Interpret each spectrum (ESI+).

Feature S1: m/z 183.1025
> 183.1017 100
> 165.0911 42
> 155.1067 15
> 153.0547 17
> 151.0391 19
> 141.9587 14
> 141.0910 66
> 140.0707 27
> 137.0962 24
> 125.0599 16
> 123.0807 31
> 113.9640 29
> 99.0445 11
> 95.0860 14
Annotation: Composition C10H15O3+; not identified further. (p = 1.00). tR 4.5 min.
Peaks:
95.0860: C7H11+ (C3H4O3 lost)
99.0445: C5H7O2+ (C5H8O lost)
123.0807: C8H11O+ (C2H4O2 lost)
125.0599: C7H9O2+ (C3H6O lost)
137.0962: C9H13O+ (CH2O2 lost)
141.0910: C8H13O2+ (C2H2O lost)
153.0547: C8H9O3+ (C2H6 lost)
155.1067: C9H15O2+ (CO lost)
165.0911: C10H13O2+ (H2O lost)
183.1017: C10H15O3+ precursor

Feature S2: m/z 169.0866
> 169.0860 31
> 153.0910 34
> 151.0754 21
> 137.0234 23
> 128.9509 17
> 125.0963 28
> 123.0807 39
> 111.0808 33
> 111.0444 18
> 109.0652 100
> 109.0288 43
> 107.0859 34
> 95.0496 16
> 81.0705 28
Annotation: Composition C9H13O3+; not identified further. (p = 0.99). tR 4.5 min.
Peaks:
81.0705: C6H9+ (C3H4O3 lost)
95.0496: C6H7O+ (C3H6O2 lost)
107.0859: C8H11+ (CH2O3 lost)
109.0288: C6H5O2+ (C3H8O lost)
109.0652: C7H9O+ (C2H4O2 lost)
111.0444: C6H7O2+ (C3H6O lost)
111.0808: C7H11O+ (C2H2O2 lost)
123.0807: C8H11O+ (CH2O2 lost)
125.0963: C8H13O+ (CO2 lost)
151.0754: C9H11O2+ (H2O lost)
169.0860: C9H13O3+ precursor

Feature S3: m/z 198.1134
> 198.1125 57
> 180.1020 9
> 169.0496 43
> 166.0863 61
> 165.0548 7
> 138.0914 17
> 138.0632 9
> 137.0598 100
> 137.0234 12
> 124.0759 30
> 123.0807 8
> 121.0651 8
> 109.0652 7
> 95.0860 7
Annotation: Composition C10H16NO3+; not identified further. (p = 0.99). tR 4.5 min.
Peaks:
95.0860: C7H11+
109.0652: C7H9O+ (C3H7NO2 lost)
121.0651: C8H9O+ (C2H7NO2 lost)
123.0807: C8H11O+ (C2H5NO2 lost)
124.0759: C7H10NO+ (C3H6O2 lost)
137.0598: C8H9O2+ (C2H7NO lost)
138.0914: C8H12NO+ (C2H4O2 lost)
166.0863: C9H12NO2+ (CH4O lost)
180.1020: C10H14NO2+ (H2O lost)
198.1125: C10H16NO3+ precursor

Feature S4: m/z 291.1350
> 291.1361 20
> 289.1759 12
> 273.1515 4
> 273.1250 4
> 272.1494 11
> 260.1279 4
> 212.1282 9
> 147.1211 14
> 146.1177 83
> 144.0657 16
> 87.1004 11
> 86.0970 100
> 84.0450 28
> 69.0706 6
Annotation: Composition C15H19N2O4+; not identified further. (p = 0.91). tR 4.5 min.
Peaks:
69.0706: C5H9+
84.0450: C4H6NO+
86.0970: C5H12N+
144.0657: C6H10NO3+
273.1250: C15H17N2O3+ (H2O lost)
291.1361: C15H19N2O4+ precursor

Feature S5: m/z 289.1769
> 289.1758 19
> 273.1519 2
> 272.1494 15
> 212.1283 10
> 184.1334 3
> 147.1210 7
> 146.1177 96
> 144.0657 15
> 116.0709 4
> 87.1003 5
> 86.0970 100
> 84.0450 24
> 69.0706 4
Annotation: Ion C13H25N2O5+, likely [M+H]+ of C13H24N2O5; structure open. Class: Carboxylic acids and derivatives. (p = 1.00). tR 4.5 min.
Peaks:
84.0450: C4H6NO+
86.0970: C5H12N+
144.0657: C6H10NO3+
146.1177: C7H16NO2+
212.1283: C11H18NO3+ (C2H7NO2 lost)
272.1494: C13H22NO5+ (NH3 lost)
289.1758: C13H25N2O5+ precursor
Candidates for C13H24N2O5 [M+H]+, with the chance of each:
0.13 COC(=O)C(N)CCC(=O)NC(CC(C)C)C(=O)OC (in silico)
0.87 something else

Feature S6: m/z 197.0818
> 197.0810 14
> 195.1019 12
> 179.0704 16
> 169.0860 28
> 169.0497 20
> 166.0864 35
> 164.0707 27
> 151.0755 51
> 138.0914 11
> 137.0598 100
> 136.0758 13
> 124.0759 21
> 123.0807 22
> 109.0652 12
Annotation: Composition C10H13O4+; not identified further. (p = 1.00). tR 4.5 min.
Peaks:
109.0652: C7H9O+ (C3H4O3 lost)
123.0807: C8H11O+ (C2H2O3 lost)
137.0598: C8H9O2+ (C2H4O2 lost)
151.0755: C9H11O2+ (CH2O2 lost)
169.0497: C8H9O4+ (C2H4 lost)
169.0860: C9H13O3+ (CO lost)
179.0704: C10H11O3+ (H2O lost)
197.0810: C10H13O4+ precursor

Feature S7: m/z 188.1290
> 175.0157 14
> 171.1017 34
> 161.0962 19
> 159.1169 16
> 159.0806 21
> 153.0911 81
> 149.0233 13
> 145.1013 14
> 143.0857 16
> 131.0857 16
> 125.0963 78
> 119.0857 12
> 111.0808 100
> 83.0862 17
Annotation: Ion C9H18NO3+, likely [M+NH4]+ of C9H14O3; structure open. (p = 0.99). tR 4.6 min.
Peaks:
83.0862: C6H11+
111.0808: C7H11O+ (C2H7NO2 lost)
125.0963: C8H13O+ (CH5NO2 lost)
153.0911: C9H13O2+ (H2O + NH3 lost)
171.1017: C9H15O3+ (NH3 lost)

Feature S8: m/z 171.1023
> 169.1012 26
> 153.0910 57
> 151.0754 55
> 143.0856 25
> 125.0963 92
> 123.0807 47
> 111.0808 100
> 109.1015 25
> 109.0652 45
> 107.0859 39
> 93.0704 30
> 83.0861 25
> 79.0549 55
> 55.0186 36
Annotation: Composition C9H15O3+; not identified further. (p = 1.00). tR 4.6 min.
Peaks:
55.0186: C3H3O+
79.0549: C6H7+ (C3H8O3 lost)
83.0861: C6H11+ (C3H4O3 lost)
93.0704: C7H9+ (C2H6O3 lost)
107.0859: C8H11+ (CH2O2 + H2O lost)
109.0652: C7H9O+ (C2H6O2 lost)
109.1015: C8H13+ (CH2O3 lost)
111.0808: C7H11O+ (C2H4O2 lost)
123.0807: C8H11O+ (CH4O2 lost)
125.0963: C8H13O+ (CH2O2 lost)
153.0910: C9H13O2+ (H2O lost)

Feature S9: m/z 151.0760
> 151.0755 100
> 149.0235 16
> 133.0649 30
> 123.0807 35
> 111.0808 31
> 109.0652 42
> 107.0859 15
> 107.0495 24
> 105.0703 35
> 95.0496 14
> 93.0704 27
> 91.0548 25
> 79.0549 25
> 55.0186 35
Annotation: Composition C9H11O2+; not identified further. (p = 0.98) Co-elutes with S6, which gives this ion as a fragment: possibly formed in the source. tR 4.6 min.
Peaks:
55.0186: C3H3O+ (C6H8O lost)
79.0549: C6H7+ (C3H4O2 lost)
91.0548: C7H7+ (C2H4O2 lost)
93.0704: C7H9+ (C2H2O2 lost)
95.0496: C6H7O+ (C3H4O lost)
105.0703: C8H9+ (CH2O2 lost)
107.0495: C7H7O+ (C2H4O lost)
107.0859: C8H11+ (CO2 lost)
109.0652: C7H9O+ (C2H2O lost)
123.0807: C8H11O+ (CO lost)
133.0649: C9H9O+ (H2O lost)
151.0755: C9H11O2+ precursor

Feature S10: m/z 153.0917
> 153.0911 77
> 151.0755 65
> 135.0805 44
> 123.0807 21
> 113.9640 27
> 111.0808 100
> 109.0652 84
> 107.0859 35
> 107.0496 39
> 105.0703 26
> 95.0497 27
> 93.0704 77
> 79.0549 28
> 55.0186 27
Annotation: Composition C9H13O2+; not identified further. (p = 1.00). tR 4.6 min.
Peaks:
55.0186: C3H3O+ (C6H10O lost)
79.0549: C6H7+ (C3H6O2 lost)
93.0704: C7H9+ (C2H4O2 lost)
95.0497: C6H7O+ (C3H6O lost)
105.0703: C8H9+ (CH4O2 lost)
107.0496: C7H7O+ (C2H6O lost)
107.0859: C8H11+ (CH2O2 lost)
109.0652: C7H9O+ (C2H4O lost)
111.0808: C7H11O+ (C2H2O lost)
123.0807: C8H11O+ (CH2O lost)
135.0805: C9H11O+ (H2O lost)
153.0911: C9H13O2+ precursor

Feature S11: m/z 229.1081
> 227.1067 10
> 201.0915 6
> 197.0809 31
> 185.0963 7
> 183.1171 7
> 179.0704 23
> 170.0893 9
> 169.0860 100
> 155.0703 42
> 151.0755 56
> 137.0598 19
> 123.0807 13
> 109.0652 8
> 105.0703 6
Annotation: Ion C11H17O5+, likely [M+H]+ of C11H16O5; structure open. (p = 0.94). tR 4.6 min.
Peaks:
105.0703: C8H9+
109.0652: C7H9O+
123.0807: C8H11O+
137.0598: C8H9O2+ (C3H8O3 lost)
151.0755: C9H11O2+ (C2H6O3 lost)
155.0703: C8H11O3+ (C3H6O2 lost)
169.0860: C9H13O3+ (C2H4O2 lost)
179.0704: C10H11O3+ (CH6O2 lost)
197.0809: C10H13O4+ (CH4O lost)

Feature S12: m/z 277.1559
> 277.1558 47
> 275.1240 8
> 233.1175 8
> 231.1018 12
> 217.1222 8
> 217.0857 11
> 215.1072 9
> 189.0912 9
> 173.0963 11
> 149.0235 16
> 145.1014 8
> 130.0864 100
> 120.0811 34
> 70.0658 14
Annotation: Ion C15H21N2O3+, likely [M+H]+ of C15H20N2O3; structure open. Class: Carboxylic acids and derivatives. (p = 0.89). tR 4.6 min.
Peaks:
70.0658: C4H8N+
120.0811: C8H10N+
130.0864: C6H12NO2+
145.1014: C11H13+
149.0235: C8H5O3+
173.0963: C12H13O+
189.0912: C12H13O2+ (C3H8N2O lost)
215.1072: C14H15O2+ (CH6N2O lost)
217.0857: C13H13O3+ (C2H8N2 lost)
217.1222: C14H17O2+ (CH4N2O lost)
231.1018: C14H15O3+ (CH6N2 lost)
233.1175: C14H17O3+ (CH4N2 lost)
277.1558: C15H21N2O3+ precursor

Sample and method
Listed for the study as a whole: Synechococcus, environmental samples
MS platform: Q Exactive HF-X
Study design: Interlaboratory comparison of LC-MS analysis of marine dissolved organic matter and algal extracts. Runs are replicate injections of DOM samples and blanks from one lab in positive mode.
Preparation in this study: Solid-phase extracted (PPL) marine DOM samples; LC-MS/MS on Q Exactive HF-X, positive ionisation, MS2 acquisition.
Sample: method: positive mode, MS2, Q Exactive HF-X
Project: DOM Interlab-LCMS 2021 - lab 18
